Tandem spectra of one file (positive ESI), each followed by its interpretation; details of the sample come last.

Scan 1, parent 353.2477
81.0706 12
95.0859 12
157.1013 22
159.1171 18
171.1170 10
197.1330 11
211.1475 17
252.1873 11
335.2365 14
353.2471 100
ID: The ion is C24H33O2+. Possibly formed in the source. tR 4.1 min.
Annotated peaks: 81.0706 C6H9+ | 95.0859 C7H11+ | 157.1013 C12H13+ | 159.1171 C12H15+ | 171.1170 C13H15+ | 197.1330 C15H17+ | 252.1873 C19H24+• | 353.2471 C24H33O2+ (precursor)

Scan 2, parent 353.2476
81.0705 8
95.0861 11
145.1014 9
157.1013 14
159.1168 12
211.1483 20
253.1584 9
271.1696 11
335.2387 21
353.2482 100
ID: The ion is C24H33O2+. tR 4.5 min.
Annotated peaks: 81.0705 C6H9+ | 95.0861 C7H11+ | 145.1014 C11H13+ | 157.1013 C12H13+ | 159.1168 C12H15+ | 211.1483 C16H19+ | 253.1584 C18H21O+ | 271.1696 C18H23O2+ (C6H10 lost) | 335.2387 C24H31O+ (H2O lost) | 353.2482 C24H33O2+ (precursor)

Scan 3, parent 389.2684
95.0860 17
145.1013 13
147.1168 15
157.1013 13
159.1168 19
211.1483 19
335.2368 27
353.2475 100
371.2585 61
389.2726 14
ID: The ion is C24H37O4+. tR 4.1 min.
Annotated peaks: 95.0860 C7H11+ | 145.1013 C11H13+ | 147.1168 C11H15+ | 157.1013 C12H13+ | 159.1168 C12H15+ | 211.1483 C16H19+ | 335.2368 C24H31O+ (3 H2O lost) | 353.2475 C24H33O2+ (2 H2O lost) | 371.2585 C24H35O3+ (H2O lost) | 389.2726 C24H37O4+ (precursor)

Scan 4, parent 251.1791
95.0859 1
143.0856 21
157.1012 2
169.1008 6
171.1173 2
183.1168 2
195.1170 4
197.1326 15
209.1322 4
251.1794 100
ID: The ion is C19H23+. tR 4.5 min.
Annotated peaks: 95.0859 C7H11+ | 143.0856 C11H11+ | 157.1012 C12H13+ (C7H10 lost) | 169.1008 C13H13+ (C6H10 lost) | 171.1173 C13H15+ (C6H8 lost) | 183.1168 C14H15+ (C5H8 lost) | 195.1170 C15H15+ (C4H8 lost) | 197.1326 C15H17+ (C4H6 lost) | 209.1322 C16H17+ (C3H6 lost) | 251.1794 C19H23+ (precursor)

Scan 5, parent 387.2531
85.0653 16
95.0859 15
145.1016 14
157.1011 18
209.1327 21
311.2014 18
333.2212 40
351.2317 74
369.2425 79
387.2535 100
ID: Level 3: related to the [M+H-2H2O]+ ion of 3alpha,6beta,7beta,12alpha-Tetrahydroxy-5beta-cholan-24-oic Acid, CC(CCC(=O)O)C1CCC2C3C(O)C(O)C4CC(O)CCC4(C)C3CC(O)C12C, with -H2 (-2.0157 Da). That gives C24H35O4+. The formula is firmer than the structure. tR 4.4 min.
Annotated peaks: 95.0859 C7H11+ | 145.1016 C11H13+ | 157.1011 C12H13+ | 209.1327 C16H17+ | 311.2014 C21H27O2+ (C3H8O2 lost) | 333.2212 C24H29O+ (3 H2O lost) | 351.2317 C24H31O2+ (2 H2O lost) | 369.2425 C24H33O3+ (H2O lost) | 387.2535 C24H35O4+ (precursor)

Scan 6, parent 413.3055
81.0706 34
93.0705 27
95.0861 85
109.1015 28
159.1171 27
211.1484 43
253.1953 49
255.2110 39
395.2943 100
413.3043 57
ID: The ion is C27H41O3+. tR 4.5 min.
Annotated peaks: 81.0706 C6H9+ | 93.0705 C7H9+ | 95.0861 C7H11+ | 109.1015 C8H13+ | 159.1171 C12H15+ | 211.1484 C16H19+ | 253.1953 C19H25+ | 255.2110 C19H27+ | 395.2943 C27H39O2+ (H2O lost) | 413.3043 C27H41O3+ (precursor)

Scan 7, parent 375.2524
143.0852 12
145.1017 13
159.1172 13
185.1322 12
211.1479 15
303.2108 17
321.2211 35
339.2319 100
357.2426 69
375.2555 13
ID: The ion is C23H35O4+. tR 4.1 min.
Ranked candidates: 0.13 CC(CC(=O)O)C1CCC2C3C(=O)CC4CC(=O)CCC4(C)C3CCC12C as [M+H]+ | 0.04 Calcitroate, C=C1C(=CC=C2CCCC3(C)C2CCC3C(C)CC(=O)O)CC(O)CC1O as [M+H]+ | 0.04 CC(CC(=O)O)C1CCC2C3C(O)CC4CC(=O)CCC4(C)C3CC(O)C12C as [M+H-H2O]+ | 0.79 other
Annotated peaks: 143.0852 C11H11+ | 145.1017 C11H13+ | 159.1172 C12H15+ | 185.1322 C14H17+ | 211.1479 C16H19+ | 303.2108 C23H27+ (H8O4 lost) | 321.2211 C23H29O+ (3 H2O lost) | 339.2319 C23H31O2+ (2 H2O lost) | 357.2426 C23H33O3+ (H2O lost) | 375.2555 C23H35O4+ (precursor)

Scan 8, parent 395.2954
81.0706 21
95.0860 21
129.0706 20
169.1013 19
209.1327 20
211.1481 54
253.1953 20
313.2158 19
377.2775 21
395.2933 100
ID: The ion is C27H39O2+. tR 4.5 min.
Annotated peaks: 81.0706 C6H9+ | 95.0860 C7H11+ | 129.0706 C10H9+ | 169.1013 C13H13+ | 209.1327 C16H17+ | 211.1481 C16H19+ | 253.1953 C19H25+ | 395.2933 C27H39O2+ (precursor)

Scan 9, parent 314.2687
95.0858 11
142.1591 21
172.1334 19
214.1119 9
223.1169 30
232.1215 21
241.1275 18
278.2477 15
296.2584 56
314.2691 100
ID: The ion is C18H36NO3+. tR 4.6 min.
Annotated peaks: 95.0858 C7H11+ | 142.1591 C9H20N+ | 172.1334 C9H18NO2+ | 278.2477 C18H32NO+ (2 H2O lost) | 296.2584 C18H34NO2+ (H2O lost) | 314.2691 C18H36NO3+ (precursor)

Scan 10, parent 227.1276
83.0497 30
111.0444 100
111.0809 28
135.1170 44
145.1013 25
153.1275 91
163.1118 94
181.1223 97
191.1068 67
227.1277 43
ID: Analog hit: 4-Oxododecanedioic acid | O=C(O)CCCCCCCC(=O)CCC(=O)O | [M+H]+ | delta -18.0106 | -H2O. Ion formula C12H19O4+. The scaffold is a hypothesis. tR 4.0 min.
Annotated peaks: 83.0497 C5H7O+ | 111.0444 C6H7O2+ | 111.0809 C7H11O+ | 145.1013 C11H13+ (CH6O4 lost) | 153.1275 C10H17O+ (C2H2O3 lost) | 163.1118 C11H15O+ (CH2O2 + H2O lost) | 181.1223 C11H17O2+ (CH2O2 lost) | 191.1068 C12H15O2+ (2 H2O lost) | 227.1277 C12H19O4+ (precursor)

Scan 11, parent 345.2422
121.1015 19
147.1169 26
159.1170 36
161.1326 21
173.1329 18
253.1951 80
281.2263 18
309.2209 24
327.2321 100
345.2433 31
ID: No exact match. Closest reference: a known compound, CC1(C(=O)O)CCCC2(C)C1CCC13CC(CCC21)C1(CO)OC31 ([M+H-H2O]+ 317.2111), shifted by +28.0313 (+C2H4). That gives C22H33O3+. The formula is firmer than the structure. tR 4.4 min.
Annotated peaks: 147.1169 C11H15+ | 159.1170 C12H15+ | 161.1326 C12H17+ | 173.1329 C13H17+ | 253.1951 C19H25+ (C3H8O3 lost) | 281.2263 C21H29+ (CH2O2 + H2O lost) | 327.2321 C22H31O2+ (H2O lost) | 345.2433 C22H33O3+ (precursor)

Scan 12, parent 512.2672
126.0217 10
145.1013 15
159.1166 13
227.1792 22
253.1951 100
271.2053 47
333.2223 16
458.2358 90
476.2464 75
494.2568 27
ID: Best ion formula, uncertain: C26H42NO7S+. tR 4.5 min.
Annotated peaks: 126.0217 C2H8NO3S+ | 145.1013 C11H13+ | 159.1166 C12H15+ | 227.1792 C17H23+ | 253.1951 C19H25+ | 271.2053 C19H27O+ | 333.2223 C24H29O+ | 458.2358 C26H36NO4S+ (3 H2O lost) | 476.2464 C26H38NO5S+ (2 H2O lost) | 494.2568 C26H40NO6S+ (H2O lost)

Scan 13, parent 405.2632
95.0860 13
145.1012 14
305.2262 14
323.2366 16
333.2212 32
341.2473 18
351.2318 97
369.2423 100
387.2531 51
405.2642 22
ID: The ion is C24H37O5+. tR 4.4 min.
Annotated peaks: 95.0860 C7H11+ | 145.1012 C11H13+ | 305.2262 C23H29+ | 333.2212 C24H29O+ (H8O4 lost) | 341.2473 C23H33O2+ (CH2O2 + H2O lost) | 351.2318 C24H31O2+ (3 H2O lost) | 369.2423 C24H33O3+ (2 H2O lost) | 387.2531 C24H35O4+ (H2O lost) | 405.2642 C24H37O5+ (precursor)

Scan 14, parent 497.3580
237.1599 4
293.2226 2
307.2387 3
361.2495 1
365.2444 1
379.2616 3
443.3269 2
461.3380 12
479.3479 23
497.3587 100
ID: Best ion formula, uncertain: C27H49N2O6+. tR 4.4 min.
Annotated peaks: 237.1599 C13H21N2O2+ | 293.2226 C17H29N2O2+ | 307.2387 C18H31N2O2+ | 365.2444 C20H33N2O4+ | 443.3269 C27H43N2O3+ (3 H2O lost) | 461.3380 C27H45N2O4+ (2 H2O lost) | 479.3479 C27H47N2O5+ (H2O lost) | 497.3587 C27H49N2O6+ (precursor)

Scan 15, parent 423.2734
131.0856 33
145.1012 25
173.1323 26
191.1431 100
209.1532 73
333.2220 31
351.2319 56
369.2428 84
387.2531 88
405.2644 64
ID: Ion C24H39O6+, likely [M+H]+ of C24H38O6; structure open. tR 4.1 min.
Ranked candidates for C24H38O6 [M+H]+: 0.15 CC(CCC(=O)O)C1CCC2C3C(O)CC4CC(O)CCC4(C)C3C(=O)C(O)C12C | 0.05 CC(CCC(=O)O)C1CCC2C3C(=O)C(O)C4CC(O)CCC4(C)C3CC(O)C12C | 0.80 other
Annotated peaks: 131.0856 C10H11+ | 145.1012 C11H13+ | 173.1323 C13H17+ | 191.1431 C13H19O+ | 209.1532 C13H21O2+ | 333.2220 C24H29O+ (H10O5 lost) | 351.2319 C24H31O2+ (H8O4 lost) | 369.2428 C24H33O3+ (3 H2O lost) | 387.2531 C24H35O4+ (2 H2O lost) | 405.2644 C24H37O5+ (H2O lost)

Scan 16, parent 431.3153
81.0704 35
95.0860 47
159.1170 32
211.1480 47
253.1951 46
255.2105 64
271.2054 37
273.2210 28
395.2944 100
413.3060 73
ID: The ion is C27H43O4+. Likely class: Steroids and steroid derivatives. tR 4.5 min.
Annotated peaks: 81.0704 C6H9+ | 95.0860 C7H11+ | 159.1170 C12H15+ | 211.1480 C16H19+ | 253.1951 C19H25+ | 255.2105 C19H27+ | 271.2054 C19H27O+ | 273.2210 C19H29O+ | 395.2944 C27H39O2+ (2 H2O lost) | 413.3060 C27H41O3+ (H2O lost)

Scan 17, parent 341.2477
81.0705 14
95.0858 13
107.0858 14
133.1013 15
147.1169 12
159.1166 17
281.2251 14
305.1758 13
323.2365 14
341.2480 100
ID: The ion is C23H33O2+. tR 4.5 min.
Annotated peaks: 81.0705 C6H9+ | 95.0858 C7H11+ | 107.0858 C8H11+ | 147.1169 C11H15+ | 159.1166 C12H15+ | 341.2480 C23H33O2+ (precursor)

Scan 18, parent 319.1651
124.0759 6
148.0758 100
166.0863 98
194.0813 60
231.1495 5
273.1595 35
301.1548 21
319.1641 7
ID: Ion C17H23N2O4+, likely [M+H]+ of C17H22N2O4; structure open. tR 4.0 min.
Annotated peaks: 124.0759 C7H10NO+ | 148.0758 C9H10NO+ | 166.0863 C9H12NO2+ | 194.0813 C10H12NO3+ | 231.1495 C14H19N2O+ (C3H4O3 lost) | 273.1595 C16H21N2O2+ (CH2O2 lost) | 301.1548 C17H21N2O3+ (H2O lost) | 319.1641 C17H23N2O4+ (precursor)

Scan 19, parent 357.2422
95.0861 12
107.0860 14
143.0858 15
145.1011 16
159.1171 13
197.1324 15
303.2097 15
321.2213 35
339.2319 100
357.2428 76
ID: The ion is C23H33O3+. tR 4.1 min.
Annotated peaks: 95.0861 C7H11+ | 107.0860 C8H11+ | 143.0858 C11H11+ | 145.1011 C11H13+ | 159.1171 C12H15+ | 197.1324 C15H17+ | 321.2213 C23H29O+ (2 H2O lost) | 339.2319 C23H31O2+ (H2O lost) | 357.2428 C23H33O3+ (precursor)

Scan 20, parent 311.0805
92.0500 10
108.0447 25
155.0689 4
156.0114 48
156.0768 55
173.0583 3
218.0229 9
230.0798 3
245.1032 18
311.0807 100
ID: Level 2: Sulfadimethoxine | C12H14N4O4S | [M+H]+ | COc1cc(NS(=O)(=O)c2ccc(N)cc2)nc(OC)n1 Isomers are not excluded. tR 4.1 min.
Annotated peaks: 92.0500 C6H6N+ (piece *c1ccc(N)cc1) | 108.0447 C6H6NO+ | 156.0114 C6H6NO2S+ (piece *S(=O)(=O)c1ccc(N)cc1) | 156.0768 C6H10N3O2+ (piece *Nc1cc(OC)nc(OC)n1) | 218.0229 C6H8N3O4S+ (piece *S(=O)(=O)Nc1cc(OC)nc(OC)n1) | 245.1032 C12H13N4O2+ (H2O2S lost) | 311.0807 C12H15N4O4S+ (precursor)

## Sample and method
Organism: Mus musculus
MS platform: Q Exactive
Sample metadata: time: day 54; material: feces; treatment: iron-supplemented diet (0.6% Fe); extract: methanol-water (4:1); health: healthy; method: C18 reverse phase, ESI positive, Q Exactive, microflow
Dataset: 09182020 Mouse diet study microflow
MassIVE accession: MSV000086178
